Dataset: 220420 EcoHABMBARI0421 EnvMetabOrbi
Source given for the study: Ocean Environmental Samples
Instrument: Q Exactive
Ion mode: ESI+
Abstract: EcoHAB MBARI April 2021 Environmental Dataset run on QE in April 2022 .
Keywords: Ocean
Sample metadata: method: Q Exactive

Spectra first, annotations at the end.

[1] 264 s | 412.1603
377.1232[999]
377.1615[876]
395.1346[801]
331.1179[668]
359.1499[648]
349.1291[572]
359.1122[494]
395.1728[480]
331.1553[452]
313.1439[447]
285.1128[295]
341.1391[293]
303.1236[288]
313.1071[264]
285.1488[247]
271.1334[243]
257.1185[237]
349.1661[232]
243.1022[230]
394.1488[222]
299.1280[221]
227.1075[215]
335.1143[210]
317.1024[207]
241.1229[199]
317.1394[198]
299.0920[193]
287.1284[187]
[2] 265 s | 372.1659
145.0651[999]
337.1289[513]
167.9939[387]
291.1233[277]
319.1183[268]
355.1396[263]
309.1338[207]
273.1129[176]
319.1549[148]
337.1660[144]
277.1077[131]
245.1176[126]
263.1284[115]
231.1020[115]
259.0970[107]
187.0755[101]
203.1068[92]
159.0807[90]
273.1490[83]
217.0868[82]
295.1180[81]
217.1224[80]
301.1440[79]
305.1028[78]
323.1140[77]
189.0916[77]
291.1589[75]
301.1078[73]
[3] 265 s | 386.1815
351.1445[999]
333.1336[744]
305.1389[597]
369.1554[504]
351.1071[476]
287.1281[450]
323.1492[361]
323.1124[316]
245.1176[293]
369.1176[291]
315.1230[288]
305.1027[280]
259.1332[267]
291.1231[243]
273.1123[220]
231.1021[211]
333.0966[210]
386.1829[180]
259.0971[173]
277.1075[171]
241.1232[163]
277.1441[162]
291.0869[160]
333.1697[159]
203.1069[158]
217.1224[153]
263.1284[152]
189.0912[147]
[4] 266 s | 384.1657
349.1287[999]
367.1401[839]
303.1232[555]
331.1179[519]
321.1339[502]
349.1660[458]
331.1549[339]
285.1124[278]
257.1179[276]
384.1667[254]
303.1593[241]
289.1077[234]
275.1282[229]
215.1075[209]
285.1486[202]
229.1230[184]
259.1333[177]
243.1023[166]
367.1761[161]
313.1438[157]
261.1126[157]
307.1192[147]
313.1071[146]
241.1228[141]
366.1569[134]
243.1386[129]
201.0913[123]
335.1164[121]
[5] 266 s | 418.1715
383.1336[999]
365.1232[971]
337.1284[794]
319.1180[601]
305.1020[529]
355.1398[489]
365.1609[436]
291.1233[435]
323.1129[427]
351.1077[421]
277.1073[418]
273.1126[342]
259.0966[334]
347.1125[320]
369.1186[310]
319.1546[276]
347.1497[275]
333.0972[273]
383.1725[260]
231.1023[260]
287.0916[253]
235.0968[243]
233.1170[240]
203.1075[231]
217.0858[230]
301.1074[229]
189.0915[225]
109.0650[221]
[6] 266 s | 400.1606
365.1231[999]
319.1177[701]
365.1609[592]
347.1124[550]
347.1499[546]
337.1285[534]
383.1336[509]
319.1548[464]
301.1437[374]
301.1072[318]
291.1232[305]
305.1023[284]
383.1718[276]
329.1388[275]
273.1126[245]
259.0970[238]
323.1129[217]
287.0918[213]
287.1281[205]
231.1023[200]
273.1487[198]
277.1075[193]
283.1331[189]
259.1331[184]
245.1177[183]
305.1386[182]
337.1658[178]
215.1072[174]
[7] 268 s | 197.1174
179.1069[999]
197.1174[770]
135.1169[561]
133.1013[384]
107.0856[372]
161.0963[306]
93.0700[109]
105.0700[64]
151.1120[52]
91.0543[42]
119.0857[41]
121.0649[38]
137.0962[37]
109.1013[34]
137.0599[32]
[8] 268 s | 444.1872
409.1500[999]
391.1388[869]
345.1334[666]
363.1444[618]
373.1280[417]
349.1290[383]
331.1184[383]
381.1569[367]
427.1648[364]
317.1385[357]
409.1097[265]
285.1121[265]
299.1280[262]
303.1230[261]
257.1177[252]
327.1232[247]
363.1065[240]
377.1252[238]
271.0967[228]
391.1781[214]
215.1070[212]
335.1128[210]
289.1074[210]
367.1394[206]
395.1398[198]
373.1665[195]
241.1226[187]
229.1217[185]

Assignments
1 (412.1603): C19H26NO9+; most likely C19H22O9 as [M+NH4]+. No structure assigned.
Assigned peaks: 395.1346: C19H23O9+ (NH3 lost); 377.1232: C19H21O8+ (H2O + NH3 lost); 359.1122: C19H19O7+ (2 H2O + NH3 lost); 349.1291: C18H21O7+ (CH5NO2 lost); 331.1179: C18H19O6+ (CH7NO3 lost); 317.1394: C18H21O5+ (CH5NO4 lost); 317.1024: C17H17O6+ (C2H9NO3 lost); 313.1071: C18H17O5+ (CH9NO4 lost); 303.1236: C17H19O5+; 299.1280: C18H19O4+; 299.0920: C17H15O5+; 287.1284: C17H19O4+; 285.1488: C18H21O3+; 285.1128: C17H17O4+; 271.1334: C17H19O3+; 257.1185: C16H17O3+; 243.1022: C15H15O3+; 241.1229: C16H17O2+; 227.1075: C15H15O2+
2 (372.1659): Composition C17H26NO8+; not identified further.
Assigned peaks: 355.1396: C17H23O8+ (NH3 lost); 337.1289: C17H21O7+ (H2O + NH3 lost); 323.1140: C16H19O7+ (CH7NO lost); 319.1183: C17H19O6+ (2 H2O + NH3 lost); 309.1338: C16H21O6+ (CH5NO2 lost); 305.1028: C16H17O6+ (CH9NO2 lost); 301.1078: C17H17O5+ (H9NO3 lost); 295.1180: C15H19O6+ (C2H7NO2 lost); 291.1233: C16H19O5+ (CH7NO3 lost); 277.1077: C15H17O5+ (C2H9NO3 lost); 273.1129: C16H17O4+ (CH9NO4 lost); 263.1284: C15H19O4+; 259.0970: C15H15O4+; 245.1176: C15H17O3+; 231.1020: C14H15O3+; 217.1224: C14H17O2+; 203.1068: C13H15O2+; 189.0916: C12H13O2+; 187.0755: C12H11O2+; 159.0807: C11H11O+; 145.0651: C10H9O+
3 (386.1815): C18H28NO8+; most likely C18H24O8 as [M+NH4]+. No structure assigned.
Assigned peaks: 386.1829: C18H28NO8+ precursor; 369.1554: C18H25O8+ (NH3 lost); 351.1445: C18H23O7+ (H2O + NH3 lost); 333.1336: C18H21O6+ (2 H2O + NH3 lost); 323.1492: C17H23O6+ (CH5NO2 lost); 323.1124: C16H19O7+ (C2H9NO lost); 315.1230: C18H19O5+ (H9NO3 lost); 305.1389: C17H21O5+ (CH7NO3 lost); 305.1027: C16H17O6+ (C2H11NO2 lost); 291.1231: C16H19O5+ (C2H9NO3 lost); 291.0869: C15H15O6+ (C3H13NO2 lost); 287.1281: C17H19O4+ (CH9NO4 lost); 277.1441: C16H21O4+; 277.1075: C15H17O5+; 273.1123: C16H17O4+; 263.1284: C15H19O4+; 259.1332: C16H19O3+; 259.0971: C15H15O4+; 245.1176: C15H17O3+; 241.1232: C16H17O2+; 217.1224: C14H17O2+; 203.1069: C13H15O2+; 189.0912: C12H13O2+
4 (384.1657): Composition C18H26NO8+; not identified further.
Assigned peaks: 384.1667: C18H26NO8+ precursor; 367.1401: C18H23O8+ (NH3 lost); 349.1287: C18H21O7+ (H2O + NH3 lost); 331.1179: C18H19O6+ (2 H2O + NH3 lost); 321.1339: C17H21O6+ (CH5NO2 lost); 313.1071: C18H17O5+ (H9NO3 lost); 303.1232: C17H19O5+ (CH7NO3 lost); 289.1077: C16H17O5+ (C2H9NO3 lost); 285.1124: C17H17O4+ (CH9NO4 lost); 275.1282: C16H19O4+; 261.1126: C15H17O4+; 259.1333: C16H19O3+; 257.1179: C16H17O3+; 243.1386: C16H19O2+; 243.1023: C15H15O3+; 241.1228: C16H17O2+; 229.1230: C15H17O2+; 215.1075: C14H15O2+; 201.0913: C13H13O2+
5 (418.1715): C18H28NO10+; most likely C18H24O10 as [M+NH4]+. No structure assigned.
Assigned peaks: 383.1336: C18H23O9+ (H2O + NH3 lost); 369.1186: C17H21O9+ (CH7NO lost); 365.1232: C18H21O8+ (2 H2O + NH3 lost); 355.1398: C17H23O8+ (CH5NO2 lost); 351.1077: C17H19O8+ (CH9NO2 lost); 347.1125: C18H19O7+ (H9NO3 lost); 337.1284: C17H21O7+ (CH7NO3 lost); 333.0972: C17H17O7+ (CH11NO3 lost); 323.1129: C16H19O7+ (C2H9NO3 lost); 319.1180: C17H19O6+ (CH9NO4 lost); 305.1020: C16H17O6+; 301.1074: C17H17O5+; 291.1233: C16H19O5+; 287.0916: C16H15O5+; 277.1073: C15H17O5+; 273.1126: C16H17O4+; 259.0966: C15H15O4+; 235.0968: C13H15O4+; 233.1170: C14H17O3+; 217.0858: C13H13O3+; 203.1075: C13H15O2+; 189.0915: C12H13O2+; 109.0650: C7H9O+
6 (400.1606): C18H26NO9+; most likely C18H22O9 as [M+NH4]+. No structure assigned.
Assigned peaks: 383.1336: C18H23O9+ (NH3 lost); 365.1231: C18H21O8+ (H2O + NH3 lost); 347.1124: C18H19O7+ (2 H2O + NH3 lost); 337.1285: C17H21O7+ (CH5NO2 lost); 323.1129: C16H19O7+ (C2H7NO2 lost); 319.1177: C17H19O6+ (CH7NO3 lost); 305.1386: C17H21O5+ (CH5NO4 lost); 305.1023: C16H17O6+ (C2H9NO3 lost); 301.1072: C17H17O5+ (CH9NO4 lost); 291.1232: C16H19O5+; 287.1281: C17H19O4+; 287.0918: C16H15O5+; 277.1075: C15H17O5+; 273.1487: C17H21O3+; 273.1126: C16H17O4+; 259.1331: C16H19O3+; 259.0970: C15H15O4+; 245.1177: C15H17O3+; 231.1023: C14H15O3+; 215.1072: C14H15O2+
7 (197.1174): C11H16O3, seen as [M+H]+. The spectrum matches Loliolide, CC1(C)CC(O)CC2(C)OC(=O)C=C12 (MSI level 2). Belongs to Benzofurans.
Assigned peaks: 197.1174: C11H17O3+ precursor; 179.1069: C11H15O2+ (H2O lost); 161.0963: C11H13O+ (2 H2O lost); 151.1120: C10H15O+ (CH2O2 lost); 137.0962: C9H13O+ (C2H4O2 lost); 137.0599: C8H9O2+ (C3H8O lost); 135.1169: C10H15+ (CH2O3 lost); 133.1013: C10H13+ (CH2O2 + H2O lost); 121.0649: C8H9O+ (C3H8O2 lost); 119.0857: C9H11+ (C2H6O3 lost); 109.1013: C8H13+ (C3H4O3 lost); 107.0856: C8H11+ (C3H6O3 lost); 105.0700: C8H9+ (C3H8O3 lost); 93.0700: C7H9+; 91.0543: C7H7+
8 (444.1872): C20H30NO10+; most likely C20H26O10 as [M+NH4]+. No structure assigned.
Assigned peaks: 409.1500: C20H25O9+ (H2O + NH3 lost); 391.1388: C20H23O8+ (2 H2O + NH3 lost); 373.1280: C20H21O7+ (H9NO3 lost); 367.1394: C18H23O8+ (C2H7NO2 lost); 363.1444: C19H23O7+ (CH7NO3 lost); 349.1290: C18H21O7+ (C2H9NO3 lost); 345.1334: C19H21O6+ (CH9NO4 lost); 335.1128: C17H19O7+; 331.1184: C18H19O6+; 327.1232: C19H19O5+; 317.1385: C18H21O5+; 303.1230: C17H19O5+; 299.1280: C18H19O4+; 285.1121: C17H17O4+; 241.1226: C16H17O2+; 215.1070: C14H15O2+
